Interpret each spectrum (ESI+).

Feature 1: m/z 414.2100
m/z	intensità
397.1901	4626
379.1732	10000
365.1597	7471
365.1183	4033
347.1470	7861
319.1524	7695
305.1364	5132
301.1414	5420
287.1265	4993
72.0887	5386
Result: Ion C20H32NO8+, likely [M+NH4]+ of C20H28O8; structure open. Confidence 0.98. Eluted at 6.8 min.
Assigned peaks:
  287.1265 C17H19O4+
  301.1414 C18H21O4+
  305.1364 C17H21O5+
  319.1524 C18H23O5+ loss of C2H9NO3
  347.1470 C19H23O6+ loss of CH9NO2
  379.1732 C20H27O7+ loss of H2O + NH3

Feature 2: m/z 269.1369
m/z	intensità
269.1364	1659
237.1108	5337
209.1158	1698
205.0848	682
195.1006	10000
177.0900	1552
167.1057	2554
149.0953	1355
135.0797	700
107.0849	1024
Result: Composition C14H21O5+; not identified further. Confidence 1.00. Eluted at 6.8 min.
Assigned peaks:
  107.0849 C8H11+
  135.0797 C9H11O+
  149.0953 C10H13O+
  167.1057 C10H15O2+
  177.0900 C11H13O2+ loss of C3H8O3
  195.1006 C11H15O3+ loss of C3H6O2
  205.0848 C12H13O3+ loss of C2H8O2
  209.1158 C12H17O3+ loss of C2H4O2
  237.1108 C13H17O4+ loss of CH4O
  269.1364 C14H21O5+ precursor

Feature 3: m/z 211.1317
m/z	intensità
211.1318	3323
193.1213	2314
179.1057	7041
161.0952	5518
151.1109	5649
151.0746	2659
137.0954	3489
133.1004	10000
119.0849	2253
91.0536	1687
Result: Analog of Methyl jasmonate (CCC=CCC1C(=O)CCC1CC(=O)OC); mass difference -14.0157, -CH2. Ion C12H19O3+, neutral C12H18O3. Most simply one CH2 fewer (demethylated form or lower homolog), position undetermined. The scaffold is a hypothesis. Eluted at 6.7 min.
Assigned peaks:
  91.0536 C7H7+
  119.0849 C9H11+ loss of C3H8O3
  133.1004 C10H13+ loss of C2H6O3
  137.0954 C9H13O+ loss of C3H6O2
  151.0746 C9H11O2+ loss of C3H8O
  151.1109 C10H15O+ loss of C2H4O2
  161.0952 C11H13O+ loss of CH6O2
  179.1057 C11H15O2+ loss of CH4O
  193.1213 C12H17O2+ loss of H2O
  211.1318 C12H19O3+ precursor

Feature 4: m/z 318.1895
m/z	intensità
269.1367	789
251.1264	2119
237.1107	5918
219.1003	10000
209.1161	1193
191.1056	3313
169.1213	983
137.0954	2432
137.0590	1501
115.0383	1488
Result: Ion C15H28NO6+, likely [M+NH4]+ of C15H24O6; structure open. Confidence 1.00. Eluted at 6.7 min.
Assigned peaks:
  115.0383 C5H7O3+
  137.0590 C8H9O2+
  137.0954 C9H13O+
  169.1213 C10H17O2+
  191.1056 C12H15O2+
  209.1161 C12H17O3+
  219.1003 C13H15O3+ loss of C2H13NO3
  237.1107 C13H17O4+ loss of C2H11NO2
  251.1264 C14H19O4+ loss of CH9NO2
  269.1367 C14H21O5+ loss of CH7NO

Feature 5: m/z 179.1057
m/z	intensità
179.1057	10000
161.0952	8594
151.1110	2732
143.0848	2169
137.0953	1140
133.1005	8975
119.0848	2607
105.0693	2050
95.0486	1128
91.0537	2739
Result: Composition C11H15O2+; not identified further. Confidence 1.00. Eluted at 6.7 min.
Assigned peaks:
  91.0537 C7H7+ loss of C4H8O2
  95.0486 C6H7O+ loss of C5H8O
  105.0693 C8H9+ loss of C3H6O2
  119.0848 C9H11+ loss of C2H4O2
  133.1005 C10H13+ loss of CH2O2
  137.0953 C9H13O+ loss of C2H2O
  143.0848 C11H11+ loss of 2 H2O
  151.1110 C10H15O+ loss of CO
  161.0952 C11H13O+ loss of H2O
  179.1057 C11H15O2+ precursor

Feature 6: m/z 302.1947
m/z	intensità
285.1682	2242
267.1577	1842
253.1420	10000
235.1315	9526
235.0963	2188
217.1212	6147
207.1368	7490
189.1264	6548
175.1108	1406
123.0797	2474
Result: Composition C15H28NO5+; not identified further. Confidence 1.00. Eluted at 6.7 min.
Assigned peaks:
  123.0797 C8H11O+
  175.1108 C12H15O+
  189.1264 C13H17O+
  207.1368 C13H19O2+ loss of C2H9NO3
  217.1212 C14H17O2+ loss of CH11NO3
  235.1315 C14H19O3+ loss of CH9NO2
  253.1420 C14H21O4+ loss of CH7NO
  267.1577 C15H23O4+ loss of H2O + NH3
  285.1682 C15H25O5+ loss of NH3

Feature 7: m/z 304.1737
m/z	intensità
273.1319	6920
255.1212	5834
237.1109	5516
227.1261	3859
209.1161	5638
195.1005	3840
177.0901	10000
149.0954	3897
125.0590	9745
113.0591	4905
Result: Ion C14H26NO6+, likely [M+NH4]+ of C14H22O6; structure open. Confidence 0.98. Eluted at 6.7 min.
Assigned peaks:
  113.0591 C6H9O2+
  125.0590 C7H9O2+
  149.0954 C10H13O+
  177.0901 C11H13O2+
  195.1005 C11H15O3+
  209.1161 C12H17O3+ loss of C2H9NO3
  227.1261 C12H19O4+ loss of C2H7NO2
  237.1109 C13H17O4+ loss of CH9NO2
  255.1212 C13H19O5+ loss of CH7NO
  273.1319 C13H21O6+ loss of CH5N

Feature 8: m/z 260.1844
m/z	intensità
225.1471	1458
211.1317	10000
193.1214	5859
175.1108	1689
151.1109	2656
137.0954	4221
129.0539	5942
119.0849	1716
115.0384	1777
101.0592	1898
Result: Composition C13H26NO4+; not identified further. Confidence 1.00. Eluted at 6.7 min.
Assigned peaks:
  101.0592 C5H9O2+
  115.0384 C5H7O3+
  119.0849 C9H11+
  129.0539 C6H9O3+
  137.0954 C9H13O+
  151.1109 C10H15O+
  175.1108 C12H15O+ loss of CH11NO3
  193.1214 C12H17O2+ loss of CH9NO2
  211.1317 C12H19O3+ loss of CH7NO
  225.1471 C13H21O3+ loss of H2O + NH3

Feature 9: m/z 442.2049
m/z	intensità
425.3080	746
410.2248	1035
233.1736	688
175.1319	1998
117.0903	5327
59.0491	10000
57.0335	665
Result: Ion C21H32NO9+, likely [M+NH4]+ of C21H28O9; structure open. Confidence 0.92. Eluted at 6.8 min.
Assigned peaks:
  57.0335 C3H5O+
  59.0491 C3H7O+
  117.0903 C6H13O2+
  175.1319 C9H19O3+
  233.1736 C12H25O4+

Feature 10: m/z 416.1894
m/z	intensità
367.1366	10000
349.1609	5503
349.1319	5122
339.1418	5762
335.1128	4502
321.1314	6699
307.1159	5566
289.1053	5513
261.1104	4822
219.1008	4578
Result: Ion C19H30NO9+, likely [M+NH4]+ of C19H26O9; structure open. Confidence 0.97. Eluted at 6.8 min.
Assigned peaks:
  219.1008 C13H15O3+
  289.1053 C16H17O5+
  307.1159 C16H19O6+
  321.1314 C17H21O6+ loss of C2H9NO3
  339.1418 C17H23O7+ loss of C2H7NO2
  367.1366 C18H23O8+ loss of CH7NO

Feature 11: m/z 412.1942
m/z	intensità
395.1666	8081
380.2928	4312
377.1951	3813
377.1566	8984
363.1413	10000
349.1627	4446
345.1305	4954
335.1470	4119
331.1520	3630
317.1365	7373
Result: Ion C20H30NO8+, likely [M+NH4]+ of C20H26O8; structure open. Confidence 0.97. Eluted at 6.7 min.
Assigned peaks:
  317.1365 C18H21O5+ loss of C2H9NO3
  331.1520 C19H23O5+ loss of CH7NO3
  335.1470 C18H23O6+ loss of C2H7NO2
  345.1305 C19H21O6+ loss of CH9NO2
  349.1627 C19H25O6+ loss of CH5NO2
  363.1413 C19H23O7+ loss of CH7NO
  377.1566 C20H25O7+ loss of H2O + NH3
  395.1666 C20H27O8+ loss of NH3

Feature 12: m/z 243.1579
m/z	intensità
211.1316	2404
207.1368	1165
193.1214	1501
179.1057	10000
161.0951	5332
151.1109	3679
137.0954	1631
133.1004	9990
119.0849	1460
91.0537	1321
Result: Ion C13H23O4+, likely [M+H]+ of C13H22O4; structure open. Confidence 0.91. Eluted at 6.7 min.
Chance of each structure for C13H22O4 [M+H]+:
  dimethyl undec-3-enedioate, COC(=O)CC=CCCCCCCC(=O)OC 0.37
  dimethyl 5-methylidenedecanedioate, C=C(CCCCC(=O)OC)CCCC(=O)OC 0.03
  something else 0.60
Assigned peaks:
  91.0537 C7H7+
  119.0849 C9H11+
  133.1004 C10H13+
  137.0954 C9H13O+
  151.1109 C10H15O+ loss of C3H8O3
  161.0951 C11H13O+ loss of C2H10O3
  179.1057 C11H15O2+ loss of C2H8O2
  193.1214 C12H17O2+ loss of CH6O2
  207.1368 C13H19O2+ loss of 2 H2O
  211.1316 C12H19O3+ loss of CH4O

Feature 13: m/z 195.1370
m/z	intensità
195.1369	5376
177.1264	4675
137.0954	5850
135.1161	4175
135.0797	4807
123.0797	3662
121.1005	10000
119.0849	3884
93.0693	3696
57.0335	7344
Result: Composition C12H19O2+; not identified further. Confidence 1.00. Eluted at 6.7 min.
Assigned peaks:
  57.0335 C3H5O+
  93.0693 C7H9+
  119.0849 C9H11+ loss of C3H8O2
  121.1005 C9H13+ loss of C3H6O2
  123.0797 C8H11O+ loss of C4H8O
  135.0797 C9H11O+ loss of C3H8O
  135.1161 C10H15+ loss of C2H4O2
  137.0954 C9H13O+ loss of C3H6O
  177.1264 C12H17O+ loss of H2O
  195.1369 C12H19O2+ precursor

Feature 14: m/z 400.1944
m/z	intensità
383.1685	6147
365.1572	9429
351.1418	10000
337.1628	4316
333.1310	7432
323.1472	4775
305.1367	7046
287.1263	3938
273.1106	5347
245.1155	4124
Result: Ion C19H30NO8+, likely [M+NH4]+ of C19H26O8; structure open. Confidence 0.97. Eluted at 6.7 min.
Assigned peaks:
  273.1106 C16H17O4+
  287.1263 C17H19O4+
  305.1367 C17H21O5+ loss of C2H9NO3
  323.1472 C17H23O6+ loss of C2H7NO2
  333.1310 C18H21O6+ loss of CH9NO2
  337.1628 C18H25O6+ loss of CH5NO2
  351.1418 C18H23O7+ loss of CH7NO
  365.1572 C19H25O7+ loss of H2O + NH3
  383.1685 C19H27O8+ loss of NH3

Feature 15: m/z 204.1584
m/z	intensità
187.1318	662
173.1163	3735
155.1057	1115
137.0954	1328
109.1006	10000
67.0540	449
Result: Composition C10H22NO3+; not identified further. Confidence 1.00. Eluted at 6.8 min.
Assigned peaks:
  67.0540 C5H7+
  109.1006 C8H13+ loss of C2H9NO3
  137.0954 C9H13O+ loss of CH9NO2
  155.1057 C9H15O2+ loss of CH7NO
  173.1163 C9H17O3+ loss of CH5N
  187.1318 C10H19O3+ loss of NH3

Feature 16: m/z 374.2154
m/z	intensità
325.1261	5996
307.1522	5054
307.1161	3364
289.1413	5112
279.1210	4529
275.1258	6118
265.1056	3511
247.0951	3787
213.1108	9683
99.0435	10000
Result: Ion C18H32NO7+, likely [M+NH4]+ of C18H28O7; structure open. Confidence 0.96. Eluted at 6.7 min.
Assigned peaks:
  99.0435 C5H7O2+
  213.1108 C11H17O4+
  275.1258 C16H19O4+ loss of C2H13NO3
  279.1210 C15H19O5+ loss of C3H13NO2
  289.1413 C17H21O4+ loss of CH11NO3
  307.1522 C17H23O5+ loss of CH9NO2

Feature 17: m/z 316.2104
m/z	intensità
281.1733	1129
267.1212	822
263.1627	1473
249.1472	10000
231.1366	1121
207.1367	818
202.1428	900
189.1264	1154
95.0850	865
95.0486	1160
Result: Ion C16H30NO5+, likely [M+NH4]+ of C16H26O5; structure open. Confidence 0.98. Eluted at 6.7 min.
Assigned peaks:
  95.0486 C6H7O+
  95.0850 C7H11+
  189.1264 C13H17O+
  202.1428 C10H20NO3+
  207.1367 C13H19O2+
  231.1366 C15H19O2+ loss of CH11NO3
  249.1472 C15H21O3+ loss of CH9NO2
  263.1627 C16H23O3+ loss of 2 H2O + NH3
  281.1733 C16H25O4+ loss of H2O + NH3

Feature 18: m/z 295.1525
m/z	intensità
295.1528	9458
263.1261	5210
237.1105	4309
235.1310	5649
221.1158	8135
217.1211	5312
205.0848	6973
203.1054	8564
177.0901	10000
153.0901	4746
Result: Composition C16H23O5+; not identified further. Confidence 0.99. Eluted at 6.7 min.
Assigned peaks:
  153.0901 C9H13O2+
  177.0901 C11H13O2+
  203.1054 C13H15O2+ loss of C3H8O3
  205.0848 C12H13O3+ loss of C4H10O2
  217.1211 C14H17O2+ loss of C2H6O3
  221.1158 C13H17O3+ loss of C3H6O2
  235.1310 C14H19O3+ loss of C2H4O2
  237.1105 C13H17O4+ loss of C3H6O
  263.1261 C15H19O4+ loss of CH4O
  295.1528 C16H23O5+ precursor

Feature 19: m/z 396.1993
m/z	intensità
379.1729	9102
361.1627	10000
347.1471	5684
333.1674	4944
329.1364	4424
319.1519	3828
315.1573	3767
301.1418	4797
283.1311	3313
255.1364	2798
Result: Composition C20H30NO7+; not identified further. Confidence 1.00. Eluted at 6.7 min.
Assigned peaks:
  255.1364 C17H19O2+
  283.1311 C18H19O3+
  301.1418 C18H21O4+ loss of C2H9NO3
  315.1573 C19H23O4+ loss of CH7NO3
  319.1519 C18H23O5+ loss of C2H7NO2
  329.1364 C19H21O5+ loss of CH9NO2
  333.1674 C19H25O5+ loss of CH5NO2
  347.1471 C19H23O6+ loss of CH7NO
  361.1627 C20H25O6+ loss of H2O + NH3
  379.1729 C20H27O7+ loss of NH3

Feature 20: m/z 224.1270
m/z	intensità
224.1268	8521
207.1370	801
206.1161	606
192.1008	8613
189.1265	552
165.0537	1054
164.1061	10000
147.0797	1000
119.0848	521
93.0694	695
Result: Composition C12H18NO3+; not identified further. Confidence 1.00. Eluted at 6.7 min.
Assigned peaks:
  93.0694 C7H9+
  119.0848 C9H11+
  147.0797 C10H11O+ loss of C2H7NO2
  164.1061 C10H14NO+ loss of C2H4O2
  165.0537 C9H9O3+ loss of C3H9N
  192.1008 C11H14NO2+ loss of CH4O
  206.1161 C12H16NO2+ loss of H2O
  224.1268 C12H18NO3+ precursor

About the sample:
Source given for the study: environmental samples
Method: laboratory 30
Extract: PPL solid-phase extraction
Material: algae extract 15% in marine DOM
Data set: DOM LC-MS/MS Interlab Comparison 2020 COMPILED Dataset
